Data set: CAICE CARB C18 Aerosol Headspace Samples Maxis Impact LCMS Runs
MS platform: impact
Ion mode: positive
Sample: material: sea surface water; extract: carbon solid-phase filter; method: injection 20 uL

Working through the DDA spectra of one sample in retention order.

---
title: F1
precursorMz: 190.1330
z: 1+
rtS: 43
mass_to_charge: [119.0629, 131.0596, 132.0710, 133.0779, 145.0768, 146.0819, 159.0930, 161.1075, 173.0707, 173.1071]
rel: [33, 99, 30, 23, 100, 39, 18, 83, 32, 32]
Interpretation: Likely formula C11H15N3 ([M+H]+, ion C11H16N3+). (p = 0.92).
Peak assignments: 173.1071: C11H13N2+ | 161.1075: C10H13N2+ | 159.0930: C10H11N2+ | 145.0768: C9H9N2+ | 133.0779: C8H9N2+ | 131.0596: C8H7N2+

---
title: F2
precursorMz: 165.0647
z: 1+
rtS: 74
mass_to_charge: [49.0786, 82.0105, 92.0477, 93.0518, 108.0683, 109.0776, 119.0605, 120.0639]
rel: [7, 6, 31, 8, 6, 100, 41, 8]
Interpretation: Likely formula C8H8N2O2 ([M+H]+, ion C8H9N2O2+). (p = 0.96).
Chance of each structure for C8H8N2O2 [M+H]+: N-(2-formamidophenyl)formamide, O=CNc1ccccc1NC=O (0.30) | Nc1ccccc1NC(=O)C=O (in silico) (0.07) | 3-hydroxy-3,4-dihydro-1H-quinoxalin-2-one, O=C1Nc2ccccc2NC1O (0.03) | not listed (0.60)
Peak assignments: 119.0605: C7H7N2+ | 109.0776: C6H9N2+ | 92.0477: C6H6N+

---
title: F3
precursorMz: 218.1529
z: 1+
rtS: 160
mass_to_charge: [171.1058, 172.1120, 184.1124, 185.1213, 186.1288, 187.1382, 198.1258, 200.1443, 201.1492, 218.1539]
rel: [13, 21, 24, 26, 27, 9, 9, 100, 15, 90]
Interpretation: Likely formula C14H19NO ([M+H]+, ion C14H20NO+). (p = 0.94).
Peak assignments: 218.1539: C14H20NO+ (precursor) | 200.1443: C14H18N+ | 186.1288: C13H16N+ | 184.1124: C13H14N+ | 172.1120: C12H14N+

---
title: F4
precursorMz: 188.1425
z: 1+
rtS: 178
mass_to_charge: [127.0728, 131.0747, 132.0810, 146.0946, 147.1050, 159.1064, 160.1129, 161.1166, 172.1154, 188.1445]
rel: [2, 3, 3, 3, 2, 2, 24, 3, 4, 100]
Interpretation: Likely formula C13H17N ([M+H]+, ion C13H18N+). (p = 0.91).
Chance of each structure for C13H17N [M+H]+: 1,2,3,4,5,6,7,8-octahydroacridine, c1c2c(nc3c1CCCC3)CCCC2 (0.15) | not listed (0.85)
Peak assignments: 188.1445: C13H18N+ (precursor) | 160.1129: C11H14N+ | 146.0946: C10H12N+ | 132.0810: C9H10N+

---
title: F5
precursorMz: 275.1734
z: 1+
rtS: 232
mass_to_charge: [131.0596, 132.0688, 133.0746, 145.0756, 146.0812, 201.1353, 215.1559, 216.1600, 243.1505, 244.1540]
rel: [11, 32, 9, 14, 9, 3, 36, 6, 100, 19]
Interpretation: Likely formula C16H22N2O2 ([M+H]+, ion C16H23N2O2+). (p = 0.98).
Chance of each structure for C16H22N2O2 [M+H]+: COC(=O)CCCCCCCc1nc2ccccc2[nH]1 (in silico) (0.22) | not listed (0.78)
Peak assignments: 243.1505: C15H19N2O+ | 215.1559: C14H19N2+ | 145.0756: C9H9N2+ | 131.0596: C8H7N2+

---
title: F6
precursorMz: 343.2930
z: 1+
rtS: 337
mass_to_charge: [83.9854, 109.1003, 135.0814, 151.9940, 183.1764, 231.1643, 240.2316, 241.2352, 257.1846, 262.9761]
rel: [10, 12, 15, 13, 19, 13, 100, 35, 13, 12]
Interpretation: Ion formula C19H39N2O3+; adduct and structure open. (p = 0.93).
Peak assignments: 257.1846: C13H25N2O3+ | 240.2316: C15H30NO+ | 183.1764: C12H23O+ | 135.0814: C9H11O+ | 109.1003: C8H13+

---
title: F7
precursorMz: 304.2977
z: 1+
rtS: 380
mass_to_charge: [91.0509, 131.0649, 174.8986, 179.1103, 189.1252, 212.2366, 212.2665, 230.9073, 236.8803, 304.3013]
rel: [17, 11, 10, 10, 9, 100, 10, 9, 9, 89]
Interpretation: Ion formula C21H38N+; adduct and structure open. (p = 0.98).
Peak assignments: 304.3013: C21H38N+ (precursor) | 212.2366: C14H30N+
